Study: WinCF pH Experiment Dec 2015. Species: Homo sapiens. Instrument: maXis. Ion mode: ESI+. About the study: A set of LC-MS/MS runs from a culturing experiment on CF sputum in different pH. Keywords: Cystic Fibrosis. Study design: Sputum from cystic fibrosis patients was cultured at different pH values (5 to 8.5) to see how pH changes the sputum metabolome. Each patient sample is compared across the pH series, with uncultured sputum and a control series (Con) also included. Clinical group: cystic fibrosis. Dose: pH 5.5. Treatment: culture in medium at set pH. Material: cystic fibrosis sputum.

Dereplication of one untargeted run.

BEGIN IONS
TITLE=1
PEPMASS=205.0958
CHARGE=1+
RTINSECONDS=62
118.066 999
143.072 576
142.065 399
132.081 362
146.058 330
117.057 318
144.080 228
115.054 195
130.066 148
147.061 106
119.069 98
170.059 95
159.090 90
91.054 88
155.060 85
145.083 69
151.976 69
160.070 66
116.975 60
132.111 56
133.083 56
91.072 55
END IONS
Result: [M+H]+ of C11H12N2O2. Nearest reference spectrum Tryptophan, NC(Cc1c[nH]c2ccccc12)C(=O)O; the fit is partial, so an isomer is as likely.
Assigned peaks: 91.054 = C7H7+; 115.054 = C9H7+ (loss of C2H6N2O2); 117.057 = C8H7N+•; 118.066 = C8H8N+ (loss of C3H5NO2); 132.081 = C9H10N+ (loss of C2H3NO2); 142.065 = C10H8N+ (loss of CH5NO2); 143.072 = C10H9N+•; 144.080 = C10H10N+ (loss of CH3NO2); 146.058 = C9H8NO+ (loss of C2H5NO); 155.060 = C10H7N2+ (loss of CH6O2); 159.090 = C10H11N2+ (loss of CH2O2); 170.059 = C11H8NO+ (loss of H2O + NH3)

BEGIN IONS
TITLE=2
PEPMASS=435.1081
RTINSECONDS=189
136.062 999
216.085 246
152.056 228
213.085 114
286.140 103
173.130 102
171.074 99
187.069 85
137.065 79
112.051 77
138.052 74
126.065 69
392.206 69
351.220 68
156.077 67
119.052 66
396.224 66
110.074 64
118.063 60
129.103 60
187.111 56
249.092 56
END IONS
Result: No confident match or formula.

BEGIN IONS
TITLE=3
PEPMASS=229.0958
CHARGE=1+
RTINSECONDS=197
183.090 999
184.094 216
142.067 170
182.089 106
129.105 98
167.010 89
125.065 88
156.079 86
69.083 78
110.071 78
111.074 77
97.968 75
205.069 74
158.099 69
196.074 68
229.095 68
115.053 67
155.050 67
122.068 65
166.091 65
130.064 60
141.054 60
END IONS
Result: C13H13N2O2+; most likely C13H12N2O2 as [M+H]+. No structure assigned.
Assigned peaks: 115.053 = C9H7+; 130.064 = C9H8N+ (loss of C4H5NO2); 155.050 = C11H7O+ (loss of C2H6N2O); 156.079 = C11H10N+ (loss of C2H3NO2); 183.090 = C12H11N2+ (loss of CH2O2); 229.095 = C13H13N2O2+ precursor

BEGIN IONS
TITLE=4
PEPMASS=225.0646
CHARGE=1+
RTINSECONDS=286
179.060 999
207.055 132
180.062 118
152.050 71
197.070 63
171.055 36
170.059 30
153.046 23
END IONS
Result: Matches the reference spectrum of phenazine-1-carboxylic acid. Formula C13H8N2O2, ion [M+H]+, structure c1cccc2nc3cccc(C(=O)O)c3nc12.
Assigned peaks: 152.050 = C11H6N+ (loss of C2H3NO2); 170.059 = C11H8NO+ (loss of C2HNO); 171.055 = C10H7N2O+ (loss of C3H2O); 179.060 = C12H7N2+ (loss of CH2O2); 197.070 = C12H9N2O+ (loss of CO); 207.055 = C13H7N2O+ (loss of H2O)

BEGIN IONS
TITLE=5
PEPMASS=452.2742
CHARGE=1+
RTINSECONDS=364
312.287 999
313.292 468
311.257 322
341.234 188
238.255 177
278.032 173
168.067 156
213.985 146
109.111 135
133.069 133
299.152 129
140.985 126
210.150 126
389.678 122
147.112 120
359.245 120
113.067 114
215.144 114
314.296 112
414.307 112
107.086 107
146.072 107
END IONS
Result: Lipid: LPE 16:1 (C21H42NO7P, [M+H]+). Double-bond position and branching are not determined.
Assigned peaks: 107.086 = C8H11+; 311.257 = C19H35O3+; 312.287 = C19H38NO2+

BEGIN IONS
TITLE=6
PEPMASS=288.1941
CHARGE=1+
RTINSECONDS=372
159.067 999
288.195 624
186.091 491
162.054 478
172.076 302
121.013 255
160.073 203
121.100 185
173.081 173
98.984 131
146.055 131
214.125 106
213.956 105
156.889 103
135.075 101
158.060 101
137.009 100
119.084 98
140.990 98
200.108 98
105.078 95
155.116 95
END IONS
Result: Composition C18H26NO2+; not identified further.
Assigned peaks: 119.084 = C9H11+; 121.100 = C9H13+; 158.060 = C10H8NO+; 159.067 = C10H9NO+•; 162.054 = C9H8NO2+; 172.076 = C11H10NO+; 186.091 = C12H12NO+; 288.195 = C18H26NO2+ precursor

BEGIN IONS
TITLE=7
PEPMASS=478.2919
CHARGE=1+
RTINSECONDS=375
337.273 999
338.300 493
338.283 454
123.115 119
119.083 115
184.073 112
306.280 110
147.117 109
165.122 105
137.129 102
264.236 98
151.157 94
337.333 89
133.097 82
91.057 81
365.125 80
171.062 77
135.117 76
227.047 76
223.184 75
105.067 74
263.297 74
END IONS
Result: Composition C23H45NO7P+; not identified further.
Assigned peaks: 135.117 = C10H15+; 147.117 = C11H15+; 184.073 = C5H15NO4P+; 227.047 = C10H12O4P+; 306.280 = C20H36NO+; 337.273 = C21H37O3+; 338.283 = C17H41NO3P+

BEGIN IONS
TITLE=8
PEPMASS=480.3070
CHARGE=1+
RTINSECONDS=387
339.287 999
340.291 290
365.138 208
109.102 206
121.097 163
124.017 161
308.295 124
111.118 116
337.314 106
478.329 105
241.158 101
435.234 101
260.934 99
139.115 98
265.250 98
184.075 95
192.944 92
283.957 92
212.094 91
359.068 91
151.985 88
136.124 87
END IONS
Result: Composition C23H47NO7P+; not identified further. Class: Glycerophospholipids.
Assigned peaks: 184.075 = C12H10NO+; 241.158 = C17H21O+; 265.250 = C18H33O+; 308.295 = C20H38NO+; 339.287 = C21H39O3+

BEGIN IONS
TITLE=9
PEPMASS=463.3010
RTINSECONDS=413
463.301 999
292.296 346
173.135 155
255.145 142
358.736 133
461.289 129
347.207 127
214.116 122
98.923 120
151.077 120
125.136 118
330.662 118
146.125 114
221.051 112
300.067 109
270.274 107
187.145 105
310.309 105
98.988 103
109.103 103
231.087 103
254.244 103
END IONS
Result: No confident match or formula.

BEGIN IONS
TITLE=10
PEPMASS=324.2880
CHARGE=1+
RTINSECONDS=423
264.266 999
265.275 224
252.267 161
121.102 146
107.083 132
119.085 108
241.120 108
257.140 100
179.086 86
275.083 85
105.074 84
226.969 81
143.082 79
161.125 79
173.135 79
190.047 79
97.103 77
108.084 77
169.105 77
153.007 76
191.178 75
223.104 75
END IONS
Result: Composition C20H38NO2+; not identified further.
Assigned peaks: 119.085 = C9H11+; 191.178 = C14H23+; 252.267 = C17H34N+ (loss of C3H4O2); 264.266 = C18H34N+ (loss of C2H4O2)

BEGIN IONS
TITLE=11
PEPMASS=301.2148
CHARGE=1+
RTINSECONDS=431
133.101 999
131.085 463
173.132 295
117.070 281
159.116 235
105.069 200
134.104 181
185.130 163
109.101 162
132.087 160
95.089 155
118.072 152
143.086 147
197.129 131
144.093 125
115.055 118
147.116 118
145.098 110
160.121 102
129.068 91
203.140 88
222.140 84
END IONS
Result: Composition C20H29O2+; not identified further.
Assigned peaks: 105.069 = C8H9+; 109.101 = C8H13+; 117.070 = C9H9+; 129.068 = C10H9+; 131.085 = C10H11+; 133.101 = C10H13+; 144.093 = C11H12+•; 147.116 = C11H15+; 159.116 = C12H15+; 173.132 = C13H17+

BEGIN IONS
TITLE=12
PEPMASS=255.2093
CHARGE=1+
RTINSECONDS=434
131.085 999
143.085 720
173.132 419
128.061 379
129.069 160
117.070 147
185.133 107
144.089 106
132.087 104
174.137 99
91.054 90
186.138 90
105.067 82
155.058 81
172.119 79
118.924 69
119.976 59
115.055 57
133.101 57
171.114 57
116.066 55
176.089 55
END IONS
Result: Composition C19H27+; not identified further.
Possible structures (probability): 18-Norabieta-8,11,13-trien-4-ol, CC(C)c1ccc2c(c1)CCC1C(C)(O)CCCC21C as [M+H-H2O]+ (0.30); CC1=CCCC2(C)c3ccc(C(C)C)cc3CCC12 as [M+H]+ (in silico) (0.06); CC1=CCC2(C)c3ccc(C(C)C)cc3CCC2C1 as [M+H]+ (0.04); other (0.60)
Assigned peaks: 91.054 = C7H7+; 115.055 = C9H7+; 117.070 = C9H9+; 128.061 = C10H8+•; 129.069 = C10H9+; 131.085 = C10H11+; 133.101 = C10H13+; 143.085 = C11H11+; 173.132 = C13H17+ (loss of C6H10); 185.133 = C14H17+ (loss of C5H10)

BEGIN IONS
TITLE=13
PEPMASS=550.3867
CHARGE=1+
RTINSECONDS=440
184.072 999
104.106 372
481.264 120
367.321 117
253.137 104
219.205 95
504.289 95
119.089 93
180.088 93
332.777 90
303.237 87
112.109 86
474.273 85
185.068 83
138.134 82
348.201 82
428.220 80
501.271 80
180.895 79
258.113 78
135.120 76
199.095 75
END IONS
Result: Level 3: LPC 20:1 | C28H56NO7P | [M+H]+.
Assigned peaks: 104.106 = C5H14NO+; 184.072 = C5H15NO4P+; 199.095 = C10H15O4+; 367.321 = C23H43O3+

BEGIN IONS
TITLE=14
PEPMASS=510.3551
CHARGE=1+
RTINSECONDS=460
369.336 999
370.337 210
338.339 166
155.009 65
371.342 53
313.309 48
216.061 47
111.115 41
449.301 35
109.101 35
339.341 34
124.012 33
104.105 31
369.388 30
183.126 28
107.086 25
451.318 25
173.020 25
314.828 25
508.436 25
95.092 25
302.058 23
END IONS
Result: LPE 20:0, C25H52NO7P, [M+H]+; lysophosphatidylethanolamine by its class-specific fragments. Branching and the place of the chain on the backbone are not determined.
Assigned peaks: 155.009 = C3H8O5P+; 216.061 = C5H15NO6P+; 313.309 = C20H41O2+; 338.339 = C22H44NO+; 369.336 = C23H45O3+

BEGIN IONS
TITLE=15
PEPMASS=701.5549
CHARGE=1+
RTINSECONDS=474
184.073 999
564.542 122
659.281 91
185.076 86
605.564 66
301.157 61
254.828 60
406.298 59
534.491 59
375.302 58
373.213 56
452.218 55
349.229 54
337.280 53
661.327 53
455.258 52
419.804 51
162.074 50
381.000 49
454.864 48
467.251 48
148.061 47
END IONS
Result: Fragments are those of a sphingomyelin. Mass fits SM 34:2;O2, C39H77N2O6P, as [M+H]+.
Assigned peaks: 184.073 = C5H15NO4P+; 605.564 = C36H78O4P+ (loss of C3N2O2)

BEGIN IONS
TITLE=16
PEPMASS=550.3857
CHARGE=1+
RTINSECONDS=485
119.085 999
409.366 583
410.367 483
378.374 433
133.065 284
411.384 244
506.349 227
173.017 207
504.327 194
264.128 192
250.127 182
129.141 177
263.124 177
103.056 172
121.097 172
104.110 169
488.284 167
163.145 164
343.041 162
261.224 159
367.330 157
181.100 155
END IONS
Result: Level 4: C28H57NO7P+.
Assigned peaks: 119.085 = C9H11+; 133.065 = C9H9O+; 181.100 = C14H13+; 378.374 = C25H48NO+; 409.366 = C26H49O3+; 411.384 = C26H51O3+

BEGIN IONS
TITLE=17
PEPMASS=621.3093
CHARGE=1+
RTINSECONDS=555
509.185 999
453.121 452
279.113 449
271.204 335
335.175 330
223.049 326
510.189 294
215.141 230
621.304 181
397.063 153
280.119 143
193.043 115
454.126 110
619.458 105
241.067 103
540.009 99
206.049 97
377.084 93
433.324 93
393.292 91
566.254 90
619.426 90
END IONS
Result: C33H51O7P2+; most likely C33H50O7P2 as [M+H]+. No structure assigned.
Possible structures for C33H50O7P2 [M+H]+ (probability): CC(C)(C)c1ccc(OP2OCC3(CO2)COP(=O)(Oc2ccc(C(C)(C)C)cc2C(C)(C)C)OC3)c(C(C)(C)C)c1 (0.45); other (0.55)
Assigned peaks: 223.049 = C4H17O6P2+; 271.204 = C19H27O+; 453.121 = C21H27O7P2+; 509.185 = C25H35O7P2+; 621.304 = C33H51O7P2+ precursor

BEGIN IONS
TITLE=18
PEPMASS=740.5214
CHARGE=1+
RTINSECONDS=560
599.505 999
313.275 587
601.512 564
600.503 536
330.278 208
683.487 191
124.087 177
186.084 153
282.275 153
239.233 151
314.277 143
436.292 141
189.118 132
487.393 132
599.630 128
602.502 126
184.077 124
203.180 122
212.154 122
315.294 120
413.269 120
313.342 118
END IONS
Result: Composition C41H75NO8P+; not identified further.
Assigned peaks: 203.180 = C15H23+; 313.275 = C22H35N+•; 330.278 = C22H36NO+; 413.269 = C22H40NO4P+•; 599.505 = C39H67O4+; 683.487 = C38H70NO7P+•

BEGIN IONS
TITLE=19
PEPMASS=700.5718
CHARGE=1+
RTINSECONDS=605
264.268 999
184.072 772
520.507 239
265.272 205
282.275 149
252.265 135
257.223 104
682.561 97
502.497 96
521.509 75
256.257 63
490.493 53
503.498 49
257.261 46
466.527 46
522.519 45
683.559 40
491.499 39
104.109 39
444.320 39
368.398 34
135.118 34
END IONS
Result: HexCer 18:1;O2/16:0, C40H77NO8, [M+H]+; hexosylceramide by its class-specific fragments. Double-bond positions are not determined.
Assigned peaks: 264.268 = C18H34N+; 490.493 = C33H64NO+; 502.497 = C34H64NO+; 520.507 = C34H66NO2+; 522.519 = C34H68NO2+; 682.561 = C40H76NO7+ (loss of H2O)

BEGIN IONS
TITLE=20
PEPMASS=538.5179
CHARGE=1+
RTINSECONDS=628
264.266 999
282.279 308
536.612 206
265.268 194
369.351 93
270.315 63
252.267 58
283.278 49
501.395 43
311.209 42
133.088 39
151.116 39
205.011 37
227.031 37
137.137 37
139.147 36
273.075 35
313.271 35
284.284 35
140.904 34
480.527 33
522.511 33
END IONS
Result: Lipid: Cer 18:1;O2/16:0 (C34H67NO3, [M+H]+).
Assigned peaks: 252.267 = C17H34N+; 264.266 = C18H34N+; 270.315 = C18H40N+; 282.279 = C18H36NO+

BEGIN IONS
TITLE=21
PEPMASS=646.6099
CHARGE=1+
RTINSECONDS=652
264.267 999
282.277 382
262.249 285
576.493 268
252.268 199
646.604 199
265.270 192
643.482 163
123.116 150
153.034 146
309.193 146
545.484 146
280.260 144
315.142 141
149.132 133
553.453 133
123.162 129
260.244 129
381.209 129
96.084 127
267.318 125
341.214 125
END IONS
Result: Cer 18:1;O2/24:2, C42H79NO3, [M+H]+; ceramide by its class-specific fragments. Double-bond positions are not determined.
Assigned peaks: 123.116 = C9H15+; 149.132 = C11H17+; 252.268 = C17H34N+; 264.267 = C18H34N+; 282.277 = C18H36NO+; 646.604 = C42H80NO3+ precursor

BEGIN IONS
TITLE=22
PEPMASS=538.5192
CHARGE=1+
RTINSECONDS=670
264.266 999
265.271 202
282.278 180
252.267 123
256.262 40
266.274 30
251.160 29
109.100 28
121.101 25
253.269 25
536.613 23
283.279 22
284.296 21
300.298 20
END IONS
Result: Level 3: Cer 18:1;O2/16:0 | C34H67NO3 | [M+H]+. Double-bond positions are not determined.
Assigned peaks: 252.267 = C17H34N+; 256.262 = C16H34NO+; 264.266 = C18H34N+; 282.278 = C18H36NO+

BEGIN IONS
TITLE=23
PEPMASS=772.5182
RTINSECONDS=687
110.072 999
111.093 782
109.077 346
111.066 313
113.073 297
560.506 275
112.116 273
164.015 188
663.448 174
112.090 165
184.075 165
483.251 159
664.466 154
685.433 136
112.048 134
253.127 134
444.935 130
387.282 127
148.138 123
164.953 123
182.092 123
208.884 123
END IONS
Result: No annotation.

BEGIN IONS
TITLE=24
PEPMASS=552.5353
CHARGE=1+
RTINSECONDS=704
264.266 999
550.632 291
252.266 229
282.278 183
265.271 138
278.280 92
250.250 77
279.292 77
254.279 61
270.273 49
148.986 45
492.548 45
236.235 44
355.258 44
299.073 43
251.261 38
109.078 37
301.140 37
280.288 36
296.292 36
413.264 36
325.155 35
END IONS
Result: C35H70NO3+; most likely C35H69NO3 as [M+H]+. No structure assigned.
Assigned peaks: 236.235 = C16H30N+; 264.266 = C18H34N+; 282.278 = C18H36NO+

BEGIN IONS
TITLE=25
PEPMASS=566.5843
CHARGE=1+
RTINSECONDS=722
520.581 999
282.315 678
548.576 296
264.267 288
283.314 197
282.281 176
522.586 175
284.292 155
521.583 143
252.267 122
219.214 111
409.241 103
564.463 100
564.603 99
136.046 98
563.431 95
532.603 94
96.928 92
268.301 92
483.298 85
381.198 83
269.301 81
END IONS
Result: Composition C37H76NO2+; not identified further.
Assigned peaks: 252.267 = C17H34N+; 264.267 = C18H34N+; 282.315 = C19H40N+; 284.292 = C18H38NO+; 520.581 = C36H74N+ (loss of CH2O2); 548.576 = C37H74NO+ (loss of H2O)
